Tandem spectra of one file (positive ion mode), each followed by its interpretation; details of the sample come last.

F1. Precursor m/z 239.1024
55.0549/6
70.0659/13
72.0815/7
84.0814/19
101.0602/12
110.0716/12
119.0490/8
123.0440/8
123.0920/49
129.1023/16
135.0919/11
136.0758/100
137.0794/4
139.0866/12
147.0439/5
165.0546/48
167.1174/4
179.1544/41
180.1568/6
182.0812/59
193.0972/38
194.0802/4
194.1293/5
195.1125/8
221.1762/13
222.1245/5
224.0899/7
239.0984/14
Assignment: The ion is C11H15N2O4+. Likely class: Carboxylic acids and derivatives. Retention 26 s.
Peak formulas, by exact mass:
- 55.0549: C4H7+
- 70.0659: C4H8N+
- 72.0815: C4H10N+
- 84.0814: C5H10N+
- 101.0602: C5H9O2+
- 119.0490: C8H7O+
- 123.0440: C7H7O2+
- 123.0920: C7H11N2+
- 135.0919: C8H11N2+
- 136.0758: C8H10NO+
- 139.0866: C7H11N2O+
- 147.0439: C9H7O2+
- 165.0546: C9H9O3+
- 167.1174: C9H15N2O+
- 182.0812: C9H12NO3+
- 193.0972: C10H13N2O2+
- 195.1125: C10H15N2O2+

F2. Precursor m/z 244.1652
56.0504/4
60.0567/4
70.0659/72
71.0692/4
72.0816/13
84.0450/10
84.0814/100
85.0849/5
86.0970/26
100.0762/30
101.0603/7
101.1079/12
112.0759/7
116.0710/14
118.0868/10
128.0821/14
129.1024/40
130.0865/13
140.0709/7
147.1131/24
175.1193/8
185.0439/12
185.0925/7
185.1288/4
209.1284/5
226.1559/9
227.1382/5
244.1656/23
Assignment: Likely formula C11H21N3O3 ([M+H]+, ion C11H22N3O3+). Retention 29 s.
Peak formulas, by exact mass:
- 56.0504: C3H6N+
- 70.0659: C4H8N+
- 72.0816: C4H10N+
- 84.0450: C4H6NO+
- 84.0814: C5H10N+
- 86.0970: C5H12N+
- 100.0762: C5H10NO+
- 101.0603: C5H9O2+
- 101.1079: C5H13N2+
- 112.0759: C6H10NO+
- 116.0710: C5H10NO2+
- 118.0868: C5H12NO2+
- 128.0821: C5H10N3O+
- 129.1024: C6H13N2O+
- 130.0865: C6H12NO2+
- 140.0709: C7H10NO2+
- 147.1131: C6H15N2O2+
- 185.0925: C8H13N2O3+
- 185.1288: C9H17N2O2+
- 209.1284: C11H17N2O2+
- 226.1559: C11H20N3O2+
- 244.1656: precursor

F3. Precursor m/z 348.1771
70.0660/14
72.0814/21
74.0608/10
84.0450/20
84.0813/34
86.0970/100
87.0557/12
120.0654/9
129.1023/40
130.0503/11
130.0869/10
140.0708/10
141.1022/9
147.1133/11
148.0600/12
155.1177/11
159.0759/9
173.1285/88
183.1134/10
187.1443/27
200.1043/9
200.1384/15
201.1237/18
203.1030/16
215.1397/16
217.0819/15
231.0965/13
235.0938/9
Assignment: Likely formula C14H25N3O7 ([M+H]+, ion C14H26N3O7+). Likely class: Polypeptides. Retention 29 s.
Peak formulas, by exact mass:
- 70.0660: C4H8N+
- 72.0814: C4H10N+
- 74.0608: C3H8NO+
- 84.0450: C4H6NO+
- 84.0813: C5H10N+
- 86.0970: C5H12N+
- 87.0557: C3H7N2O+
- 120.0654: C4H10NO3+
- 129.1023: C6H13N2O+
- 130.0503: C5H8NO3+
- 130.0869: C6H12NO2+
- 140.0708: C7H10NO2+
- 141.1022: C7H13N2O+
- 147.1133: C6H15N2O2+
- 148.0600: C5H10NO4+
- 155.1177: C8H15N2O+
- 159.0759: C6H11N2O3+
- 173.1285: C8H17N2O2+
- 183.1134: C9H15N2O2+
- 187.1443: C9H19N2O2+
- 200.1043: C8H14N3O3+
- 201.1237: C9H17N2O3+
- 203.1030: C8H15N2O4+
- 215.1397: C10H19N2O3+
- 217.0819: C8H13N2O5+
- 235.0938: C8H15N2O6+
Ranked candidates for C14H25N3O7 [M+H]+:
- Leu-Ser-Glu, CC(C)CC(N)C(=O)NC(CO)C(=O)NC(CCC(=O)O)C(=O)O: 0.14
- not listed: 0.86

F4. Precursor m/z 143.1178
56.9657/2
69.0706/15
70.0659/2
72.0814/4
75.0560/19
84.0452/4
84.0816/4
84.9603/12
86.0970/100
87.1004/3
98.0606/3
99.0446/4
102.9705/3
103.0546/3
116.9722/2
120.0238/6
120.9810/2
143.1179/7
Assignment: The ion is C7H15N2O+. Likely class: Carboxylic acids and derivatives. Possibly formed in the source. Retention 32 s.
Peak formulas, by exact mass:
- 69.0706: C5H9+
- 72.0814: C4H10N+
- 75.0560: C2H7N2O+
- 84.0816: C5H10N+
- 86.0970: C5H12N+
- 143.1179: precursor

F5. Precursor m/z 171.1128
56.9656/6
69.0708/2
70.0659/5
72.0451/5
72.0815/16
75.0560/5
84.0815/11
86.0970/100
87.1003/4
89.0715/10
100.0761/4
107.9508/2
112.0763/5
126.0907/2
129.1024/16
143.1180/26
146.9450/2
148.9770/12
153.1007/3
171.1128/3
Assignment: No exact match. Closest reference: Gly-Ile, CCC(C)C(NC(=O)CN)C(=O)O ([M+H]+ 189.1234), shifted by -18.0106 (-H2O). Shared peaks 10, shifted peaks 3. Ion formula C8H15N2O2+. The formula is firmer than the structure. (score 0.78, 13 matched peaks). Retention 35 s.
Peak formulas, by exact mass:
- 69.0708: C5H9+
- 70.0659: C4H8N+
- 72.0815: C4H10N+
- 75.0560: C2H7N2O+
- 84.0815: C5H10N+
- 86.0970: C5H12N+
- 100.0761: C5H10NO+
- 112.0763: C6H10NO+
- 126.0907: C7H12NO+
- 129.1024: C6H13N2O+
- 143.1180: C7H15N2O+
- 171.1128: precursor

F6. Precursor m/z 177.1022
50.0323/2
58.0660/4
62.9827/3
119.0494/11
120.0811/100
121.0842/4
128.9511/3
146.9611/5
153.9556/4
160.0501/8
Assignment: The ion is C10H13N2O+. Possibly formed in the source. Retention 48 s.
Peak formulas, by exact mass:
- 119.0494: C8H7O+
- 120.0811: C8H10N+

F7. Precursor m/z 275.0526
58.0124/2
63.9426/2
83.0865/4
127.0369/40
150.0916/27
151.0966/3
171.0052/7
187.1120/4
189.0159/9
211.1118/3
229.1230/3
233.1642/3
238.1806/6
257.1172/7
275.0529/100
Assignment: The ion is C12H12NaO6+. Retention 186 s.
Peak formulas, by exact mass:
- 127.0369: C4H8NaO3+
- 189.0159: C8H6NaO4+
- 275.0529: precursor

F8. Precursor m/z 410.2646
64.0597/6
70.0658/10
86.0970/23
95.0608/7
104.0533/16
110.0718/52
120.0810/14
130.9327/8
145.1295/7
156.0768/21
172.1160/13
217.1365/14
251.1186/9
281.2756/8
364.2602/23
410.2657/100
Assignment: Likely formula C21H35N3O5 ([M+H]+, ion C21H36N3O5+). Retention 200 s.
Peak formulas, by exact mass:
- 70.0658: C4H8N+
- 86.0970: C5H12N+
- 95.0608: C5H7N2+
- 110.0718: C5H8N3+
- 120.0810: C8H10N+
- 156.0768: C6H10N3O2+
- 364.2602: C20H34N3O3+
- 410.2657: precursor
Ranked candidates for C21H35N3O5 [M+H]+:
- O=C(O)CCCCCCCCCCCCCC(=O)NC(Cc1cnc[nH]1)C(=O)O (in silico): 0.19
- not listed: 0.81

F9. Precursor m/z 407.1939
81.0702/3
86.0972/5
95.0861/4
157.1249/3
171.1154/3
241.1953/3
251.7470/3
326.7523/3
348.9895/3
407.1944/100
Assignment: Likely formula C22H28N2O4 ([M+Na]+, ion C22H28N2NaO4+). This ion alone may not settle the call. Retention 210 s.
Peak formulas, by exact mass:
- 81.0702: C6H9+
- 86.0972: C5H12N+
- 95.0861: C7H11+
- 241.1953: C18H25+
- 407.1944: precursor

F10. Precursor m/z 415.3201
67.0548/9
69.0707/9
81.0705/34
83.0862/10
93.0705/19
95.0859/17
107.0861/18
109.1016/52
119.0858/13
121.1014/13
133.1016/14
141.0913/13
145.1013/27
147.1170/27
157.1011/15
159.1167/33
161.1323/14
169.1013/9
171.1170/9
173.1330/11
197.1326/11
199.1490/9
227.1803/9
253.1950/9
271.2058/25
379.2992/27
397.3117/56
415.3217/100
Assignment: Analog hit: Muricholic acid | CC(CCC(=O)O)C1CCC2C3C(O)C(O)C4CC(O)CCC4(C)C3CCC12C | [M+H-2H2O]+ | delta +42.0470 | +C3H6. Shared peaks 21, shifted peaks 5. That gives C27H43O3+. The formula is firmer than the structure. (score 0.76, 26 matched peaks). Retention 217 s.
Peak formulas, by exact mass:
- 67.0548: C5H7+
- 81.0705: C6H9+
- 83.0862: C6H11+
- 93.0705: C7H9+
- 95.0859: C7H11+
- 107.0861: C8H11+
- 109.1016: C8H13+
- 119.0858: C9H11+
- 121.1014: C9H13+
- 133.1016: C10H13+
- 141.0913: C8H13O2+
- 145.1013: C11H13+
- 147.1170: C11H15+
- 157.1011: C12H13+
- 159.1167: C12H15+
- 161.1323: C12H17+
- 173.1330: C13H17+
- 199.1490: C15H19+
- 227.1803: C17H23+
- 379.2992: C27H39O+
- 397.3117: C27H41O2+
- 415.3217: precursor

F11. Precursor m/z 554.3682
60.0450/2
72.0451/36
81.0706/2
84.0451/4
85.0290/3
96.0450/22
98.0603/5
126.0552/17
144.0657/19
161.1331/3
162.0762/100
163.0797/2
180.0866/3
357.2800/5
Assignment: Likely formula C30H51NO8 ([M+H]+, ion C30H52NO8+). Retention 227 s.
Peak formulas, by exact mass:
- 72.0451: C3H6NO+
- 84.0451: C4H6NO+
- 96.0450: C5H6NO+
- 98.0603: C5H8NO+
- 126.0552: C6H8NO2+
- 144.0657: C6H10NO3+
- 162.0762: C6H12NO4+
- 357.2800: C24H37O2+

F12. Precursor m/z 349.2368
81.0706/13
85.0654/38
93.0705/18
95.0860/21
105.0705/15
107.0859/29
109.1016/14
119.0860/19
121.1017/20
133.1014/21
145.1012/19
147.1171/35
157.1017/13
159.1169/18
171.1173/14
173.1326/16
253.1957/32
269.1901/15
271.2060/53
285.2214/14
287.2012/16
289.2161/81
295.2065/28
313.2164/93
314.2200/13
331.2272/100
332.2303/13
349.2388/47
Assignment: Level 3: related to the [M+H]+ ion of Alfaxalone, CC(=O)C1CCC2C3CCC4CC(O)CCC4(C)C3C(=O)CC12C, with +O (+15.9949 Da). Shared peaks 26, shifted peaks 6. Likely C21H32O4, observed as [M+H]+. Treat the relationship as a lead only. Retention 244 s.
Peak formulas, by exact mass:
- 81.0706: C6H9+
- 85.0654: C5H9O+
- 93.0705: C7H9+
- 95.0860: C7H11+
- 105.0705: C8H9+
- 107.0859: C8H11+
- 109.1016: C8H13+
- 119.0860: C9H11+
- 121.1017: C9H13+
- 133.1014: C10H13+
- 145.1012: C11H13+
- 147.1171: C11H15+
- 157.1017: C12H13+
- 159.1169: C12H15+
- 171.1173: C13H15+
- 173.1326: C13H17+
- 271.2060: C19H27O+
- 289.2161: C19H29O2+
- 295.2065: C21H27O+
- 313.2164: C21H29O2+
- 331.2272: C21H31O3+
- 349.2388: precursor

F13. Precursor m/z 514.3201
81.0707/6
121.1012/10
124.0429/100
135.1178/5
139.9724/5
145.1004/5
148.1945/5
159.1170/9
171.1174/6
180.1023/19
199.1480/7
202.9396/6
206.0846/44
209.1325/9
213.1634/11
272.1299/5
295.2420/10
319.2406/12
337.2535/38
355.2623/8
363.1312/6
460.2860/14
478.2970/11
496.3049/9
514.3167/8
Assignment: Likely formula C27H47NO6S ([M+H]+, ion C27H48NO6S+). Likely class: Steroids and steroid derivatives. Retention 249 s.
Peak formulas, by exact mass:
- 81.0707: C6H9+
- 121.1012: C9H13+
- 124.0429: C3H10NO2S+
- 135.1178: C10H15+
- 159.1170: C12H15+
- 171.1174: C13H15+
- 180.1023: C10H14NO2+
- 199.1480: C15H19+
- 206.0846: C8H16NO3S+
- 209.1325: C16H17+
- 213.1634: C16H21+
- 337.2535: C24H33O+
- 514.3167: precursor
Ranked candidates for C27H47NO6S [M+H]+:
- CC(CCC(=O)NCCS(C)(=O)=O)C1CCC2C3C(O)CC4CC(O)CCC4(C)C3CC(O)C12C: 0.16
- CC(CCC(=O)NCCS(C)(=O)=O)C1CCC2C3C(O)C(O)C4CC(O)CCC4(C)C3CCC12C (in silico): 0.04
- not listed: 0.80

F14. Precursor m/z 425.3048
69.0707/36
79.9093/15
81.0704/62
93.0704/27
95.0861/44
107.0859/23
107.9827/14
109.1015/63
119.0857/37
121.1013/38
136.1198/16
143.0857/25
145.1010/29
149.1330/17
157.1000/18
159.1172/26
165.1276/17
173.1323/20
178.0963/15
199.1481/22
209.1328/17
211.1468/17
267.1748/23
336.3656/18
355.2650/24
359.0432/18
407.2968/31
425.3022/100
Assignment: The ion is C28H41O3+. Retention 262 s.
Peak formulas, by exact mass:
- 69.0707: C5H9+
- 81.0704: C6H9+
- 93.0704: C7H9+
- 95.0861: C7H11+
- 107.0859: C8H11+
- 109.1015: C8H13+
- 119.0857: C9H11+
- 121.1013: C9H13+
- 143.0857: C11H11+
- 145.1010: C11H13+
- 149.1330: C11H17+
- 159.1172: C12H15+
- 165.1276: C11H17O+
- 173.1323: C13H17+
- 199.1481: C15H19+
- 209.1328: C16H17+
- 267.1748: C19H23O+
- 355.2650: C24H35O2+
- 407.2968: C28H39O2+
- 425.3022: precursor

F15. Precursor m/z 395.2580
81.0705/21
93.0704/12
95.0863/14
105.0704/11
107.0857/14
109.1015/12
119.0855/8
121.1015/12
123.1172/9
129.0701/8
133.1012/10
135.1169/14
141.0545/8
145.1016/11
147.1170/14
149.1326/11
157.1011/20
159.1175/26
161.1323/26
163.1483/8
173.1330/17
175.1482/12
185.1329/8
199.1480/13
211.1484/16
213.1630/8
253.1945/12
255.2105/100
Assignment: The ion is C26H35O3+. This ion alone may not settle the call. Retention 291 s.
Peak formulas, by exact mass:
- 81.0705: C6H9+
- 93.0704: C7H9+
- 95.0863: C7H11+
- 105.0704: C8H9+
- 107.0857: C8H11+
- 109.1015: C8H13+
- 119.0855: C9H11+
- 121.1015: C9H13+
- 123.1172: C9H15+
- 129.0701: C10H9+
- 133.1012: C10H13+
- 135.1169: C10H15+
- 141.0545: C7H9O3+
- 145.1016: C11H13+
- 147.1170: C11H15+
- 149.1326: C11H17+
- 157.1011: C12H13+
- 159.1175: C12H15+
- 161.1323: C12H17+
- 163.1483: C12H19+
- 173.1330: C13H17+
- 175.1482: C13H19+
- 185.1329: C14H17+
- 199.1480: C15H19+
- 211.1484: C16H19+
- 255.2105: C19H27+

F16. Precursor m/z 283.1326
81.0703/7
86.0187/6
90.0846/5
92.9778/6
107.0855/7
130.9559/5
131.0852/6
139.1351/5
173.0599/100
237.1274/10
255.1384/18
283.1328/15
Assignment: The ion is C18H19O3+. Retention 336 s.
Peak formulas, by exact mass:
- 81.0703: C6H9+
- 107.0855: C8H11+
- 131.0852: C10H11+
- 173.0599: C11H9O2+
- 237.1274: C17H17O+
- 255.1384: C17H19O2+
- 283.1328: precursor

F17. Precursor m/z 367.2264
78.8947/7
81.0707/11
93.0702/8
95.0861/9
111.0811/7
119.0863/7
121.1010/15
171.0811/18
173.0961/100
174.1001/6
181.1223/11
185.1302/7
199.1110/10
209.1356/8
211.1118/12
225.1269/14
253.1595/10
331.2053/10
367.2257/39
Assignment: The ion is C24H31O3+. Retention 354 s.
Peak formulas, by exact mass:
- 81.0707: C6H9+
- 93.0702: C7H9+
- 95.0861: C7H11+
- 111.0811: C7H11O+
- 119.0863: C9H11+
- 121.1010: C9H13+
- 171.0811: C12H11O+
- 173.0961: C12H13O+
- 181.1223: C11H17O2+
- 211.1118: C15H15O+
- 253.1595: C18H21O+
- 331.2053: C24H27O+
- 367.2257: precursor

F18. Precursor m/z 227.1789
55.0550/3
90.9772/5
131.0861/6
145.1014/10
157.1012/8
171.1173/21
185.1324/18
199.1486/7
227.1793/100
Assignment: The ion is C17H23+. Retention 405 s.
Peak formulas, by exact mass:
- 55.0550: C4H7+
- 131.0861: C10H11+
- 145.1014: C11H13+
- 157.1012: C12H13+
- 171.1173: C13H15+
- 185.1324: C14H17+
- 199.1486: C15H19+
- 227.1793: precursor

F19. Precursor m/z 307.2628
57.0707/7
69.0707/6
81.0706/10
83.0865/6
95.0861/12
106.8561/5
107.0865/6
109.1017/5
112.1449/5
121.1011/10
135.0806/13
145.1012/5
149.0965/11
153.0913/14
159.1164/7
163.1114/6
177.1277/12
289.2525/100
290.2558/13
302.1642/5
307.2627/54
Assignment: Likely formula C20H34O2 ([M+H]+, ion C20H35O2+). Retention 422 s.
Peak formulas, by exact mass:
- 57.0707: C4H9+
- 69.0707: C5H9+
- 81.0706: C6H9+
- 83.0865: C6H11+
- 95.0861: C7H11+
- 107.0865: C8H11+
- 109.1017: C8H13+
- 121.1011: C9H13+
- 135.0806: C9H11O+
- 145.1012: C11H13+
- 149.0965: C10H13O+
- 153.0913: C9H13O2+
- 159.1164: C12H15+
- 163.1114: C11H15O+
- 177.1277: C12H17O+
- 289.2525: C20H33O+
- 307.2627: precursor

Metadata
Species: Rattus norvegicus
Instrument: Q Exactive
Preparation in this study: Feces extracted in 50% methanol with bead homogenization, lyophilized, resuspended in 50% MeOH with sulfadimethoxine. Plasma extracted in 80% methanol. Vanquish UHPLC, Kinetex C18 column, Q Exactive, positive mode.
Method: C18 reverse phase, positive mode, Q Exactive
Time: time point 4
Extract: methanol-water methanol-water (1:1)
Strain: Sprague Dawley
Treatment: control diet
Latitude and longitude as deposited: 42.06 N, 87.67 W
Sleep: sleep deprivation
Material: feces
Title: ONR Primary - Stool and Plasma
Keywords: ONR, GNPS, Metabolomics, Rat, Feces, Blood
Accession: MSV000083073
